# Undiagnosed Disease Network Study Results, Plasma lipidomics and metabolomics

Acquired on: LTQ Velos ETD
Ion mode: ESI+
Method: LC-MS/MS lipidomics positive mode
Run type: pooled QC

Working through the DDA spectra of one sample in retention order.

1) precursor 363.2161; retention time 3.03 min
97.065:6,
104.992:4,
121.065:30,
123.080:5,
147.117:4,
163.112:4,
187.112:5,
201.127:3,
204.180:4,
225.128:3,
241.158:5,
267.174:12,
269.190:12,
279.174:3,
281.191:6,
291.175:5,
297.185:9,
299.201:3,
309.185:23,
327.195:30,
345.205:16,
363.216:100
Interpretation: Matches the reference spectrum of Hydrocortisone. Formula C21H30O5, ion [M+H]+, structure CC12CCC(=O)C=C1CCC1C2C(O)CC2(C)C1CCC2(O)C(=O)CO. Class: Lipids and lipid-like molecules / Steroids and steroid derivatives.
Fragment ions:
97.065 C6H9O+
121.065 C8H9O+
123.080 C8H11O+
147.117 C11H15+
163.112 C11H15O+
187.112 C13H15O+ (loss of C8H16O4)
201.127 C14H17O+ (loss of C7H14O4)
241.158 C17H21O+ (loss of C4H10O4)
267.174 C19H23O+ (loss of C2H8O4)
269.190 C19H25O+ (loss of C2H6O4)
279.174 C20H23O+ (loss of CH8O4)
281.191 C20H25O+ (loss of CH6O4)
297.185 C20H25O2+ (loss of CH6O3)
299.201 C20H27O2+ (loss of CH2O2 + H2O)
309.185 C21H25O2+ (loss of 3 H2O)
327.195 C21H27O3+ (loss of 2 H2O)
345.205 C21H29O4+ (loss of H2O)
363.216 C21H31O5+ (precursor)

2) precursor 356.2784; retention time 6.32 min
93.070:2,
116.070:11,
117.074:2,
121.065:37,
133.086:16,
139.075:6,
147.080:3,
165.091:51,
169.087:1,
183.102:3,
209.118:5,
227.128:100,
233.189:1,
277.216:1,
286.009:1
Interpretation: The ion is C20H38NO4+. Class: Benzene and substituted derivatives. Estimated probability 1.00.
Fragment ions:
121.065 C8H9O+
139.075 C8H11O2+
165.091 C10H13O2+ (loss of C10H25NO2)
227.128 C12H19O4+ (loss of C8H19N)

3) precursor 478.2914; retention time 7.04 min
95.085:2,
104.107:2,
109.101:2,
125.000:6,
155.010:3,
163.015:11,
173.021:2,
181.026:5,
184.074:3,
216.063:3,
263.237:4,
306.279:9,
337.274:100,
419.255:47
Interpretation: Lipid: LPE 18:2 (C23H44NO7P, [M+H]+).
Fragment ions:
163.015 C5H8O4P+
181.026 C5H10O5P+
263.237 C18H31O+
306.279 C20H36NO+ (loss of C3H9O6P)
337.274 C21H37O3+ (loss of C2H8NO4P)
419.255 C21H40O6P+ (loss of C2H5NO)

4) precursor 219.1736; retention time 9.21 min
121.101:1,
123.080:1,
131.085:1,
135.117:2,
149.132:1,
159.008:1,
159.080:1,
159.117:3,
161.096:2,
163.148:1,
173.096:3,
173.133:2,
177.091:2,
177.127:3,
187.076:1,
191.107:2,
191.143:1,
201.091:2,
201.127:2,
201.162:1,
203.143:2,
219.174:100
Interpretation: The ion is C15H23O+. Estimated probability 0.98.
Fragment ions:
121.101 C9H13+ (loss of C6H10O)
123.080 C8H11O+ (loss of C7H12)
131.085 C10H11+ (loss of C5H12O)
135.117 C10H15+ (loss of C5H8O)
149.132 C11H17+ (loss of C4H6O)
159.117 C12H15+ (loss of C3H8O)
161.096 C11H13O+ (loss of C4H10)
163.148 C12H19+ (loss of C3H4O)
173.133 C13H17+ (loss of C2H6O)
177.127 C12H17O+ (loss of C3H6)
191.143 C13H19O+ (loss of C2H4)
203.143 C14H19O+ (loss of CH4)
219.174 C15H23O+ (precursor)

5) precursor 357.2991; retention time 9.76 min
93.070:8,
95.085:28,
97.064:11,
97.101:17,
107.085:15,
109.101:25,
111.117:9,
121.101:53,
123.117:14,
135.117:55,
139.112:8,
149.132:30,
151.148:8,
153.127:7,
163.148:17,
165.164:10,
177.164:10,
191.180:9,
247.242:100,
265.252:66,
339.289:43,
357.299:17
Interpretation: C21H40O4, seen as [M+H]+: MG 18:1.
Fragment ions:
93.070 C7H9+
95.085 C7H11+
97.064 C6H9O+
97.101 C7H13+
107.085 C8H11+
109.101 C8H13+
111.117 C8H15+
121.101 C9H13+
123.117 C9H15+
135.117 C10H15+
139.112 C9H15O+
149.132 C11H17+
151.148 C11H19+
153.127 C10H17O+
163.148 C12H19+ (loss of C9H22O4)
165.164 C12H21+ (loss of C9H20O4)
177.164 C13H21+ (loss of C8H20O4)
191.180 C14H23+ (loss of C7H18O4)
247.242 C18H31+ (loss of C3H10O4)
265.252 C18H33O+ (loss of C3H8O3)
339.289 C21H39O3+ (loss of H2O)
357.299 C21H41O4+ (precursor)

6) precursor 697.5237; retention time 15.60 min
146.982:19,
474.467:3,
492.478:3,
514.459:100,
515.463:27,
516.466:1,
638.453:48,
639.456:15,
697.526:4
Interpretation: [M+Na]+ of SM 32:1;O2, C37H75N2O6P. Estimated probability 0.96.
Fragment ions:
146.982 C2H5NaO4P+
514.459 C32H61NNaO2+ (loss of C5H14NO4P)
638.453 C34H66NNaO6P+ (loss of C3H9N)
697.526 C37H75N2NaO6P+ (precursor)

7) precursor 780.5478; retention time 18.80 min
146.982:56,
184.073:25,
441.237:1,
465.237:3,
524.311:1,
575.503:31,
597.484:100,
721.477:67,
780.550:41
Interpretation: C42H80NNaO8P+; most likely C42H80NO8P as [M+Na]+. No structure assigned. Estimated probability 0.96.
Fragment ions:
146.982 C2H5NaO4P+
575.503 C37H67O4+
721.477 C39H71NaO8P+ (loss of C3H9N)
780.550 C42H80NNaO8P+ (precursor)

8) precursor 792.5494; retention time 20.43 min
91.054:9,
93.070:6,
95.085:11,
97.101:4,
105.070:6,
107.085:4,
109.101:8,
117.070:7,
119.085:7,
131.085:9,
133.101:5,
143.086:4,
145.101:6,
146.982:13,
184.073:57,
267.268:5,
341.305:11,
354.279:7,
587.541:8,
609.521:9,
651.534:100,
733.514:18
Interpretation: The ion is C45H79NO8P+. Class: Glycerophospholipids. Estimated probability 0.94.
Fragment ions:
91.054 C7H7+
93.070 C7H9+
95.085 C7H11+
97.101 C7H13+
105.070 C8H9+
107.085 C8H11+
109.101 C8H13+
117.070 C9H9+
119.085 C9H11+
131.085 C10H11+
133.101 C10H13+
143.086 C11H11+
145.101 C11H13+
184.073 C5H15NO4P+
267.268 C18H35O+
341.305 C21H41O3+
354.279 C24H36NO+
587.541 C39H71O3+
651.534 C43H71O4+ (loss of C2H8NO4P)
733.514 C43H74O7P+ (loss of C2H5NO)

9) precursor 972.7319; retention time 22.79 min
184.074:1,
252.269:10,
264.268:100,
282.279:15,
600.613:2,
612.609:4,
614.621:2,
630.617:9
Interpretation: C54H102NO13+; most likely C54H101NO13 as [M+H]+. No structure assigned. Class: Sphingolipids. Estimated probability 0.97.
Fragment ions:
252.269 C17H34N+
264.268 C18H34N+
282.279 C18H36NO+
630.617 C42H80NO2+

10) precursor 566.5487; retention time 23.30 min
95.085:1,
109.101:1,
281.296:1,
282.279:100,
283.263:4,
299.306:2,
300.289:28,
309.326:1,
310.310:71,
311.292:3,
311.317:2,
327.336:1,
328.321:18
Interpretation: C36H72NO3+; most likely C36H71NO3 as [M+H]+. No structure assigned. Class: Fatty Acyls. Estimated probability 0.99.
Fragment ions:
282.279 C18H36NO+
283.263 C18H35O2+
300.289 C18H38NO2+
310.310 C20H40NO+
328.321 C20H42NO2+
Possible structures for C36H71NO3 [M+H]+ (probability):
N-hexadecanoyl-N-(2-hydroxyethyl)octadecanamide, CCCCCCCCCCCCCCCCCC(=O)N(CCO)C(=O)CCCCCCCCCCCCCCC, p=0.06
CCCCCCCCCCCCCCCCCC(=O)NCCOC(=O)CCCCCCCCCCCCCCC (in silico), p=0.03
CCCCCCCCCCCCCCCCCC(=O)OCCNC(=O)CCCCCCCCCCCCCCC (in silico), p=0.03
not listed, p=0.88

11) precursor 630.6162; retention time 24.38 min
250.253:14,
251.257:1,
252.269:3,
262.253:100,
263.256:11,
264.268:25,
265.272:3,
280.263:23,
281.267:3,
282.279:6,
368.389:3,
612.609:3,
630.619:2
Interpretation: The ion is C42H80NO2+. Class: Fatty Acyls. Estimated probability 1.00.
Fragment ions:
250.253 C17H32N+
262.253 C18H32N+
264.268 C18H34N+
280.263 C18H34NO+
282.279 C18H36NO+
630.619 C42H80NO2+ (precursor)

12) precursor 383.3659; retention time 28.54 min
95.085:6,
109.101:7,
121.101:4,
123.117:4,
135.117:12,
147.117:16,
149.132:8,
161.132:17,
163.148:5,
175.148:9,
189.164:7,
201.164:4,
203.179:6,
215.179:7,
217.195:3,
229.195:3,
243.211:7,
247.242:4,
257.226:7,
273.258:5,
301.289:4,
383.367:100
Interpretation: The ion is C28H47+. Class: Steroids and steroid derivatives. Estimated probability 1.00.
Fragment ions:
95.085 C7H11+
109.101 C8H13+
121.101 C9H13+
123.117 C9H15+
135.117 C10H15+
147.117 C11H15+
149.132 C11H17+
161.132 C12H17+
163.148 C12H19+
175.148 C13H19+
189.164 C14H21+ (loss of C14H26)
201.164 C15H21+ (loss of C13H26)
203.179 C15H23+ (loss of C13H24)
215.179 C16H23+ (loss of C12H24)
217.195 C16H25+ (loss of C12H22)
229.195 C17H25+ (loss of C11H22)
243.211 C18H27+ (loss of C10H20)
247.242 C18H31+ (loss of C10H16)
257.226 C19H29+ (loss of C9H18)
273.258 C20H33+ (loss of C8H14)
301.289 C22H37+ (loss of C6H10)
383.367 C28H47+ (precursor)
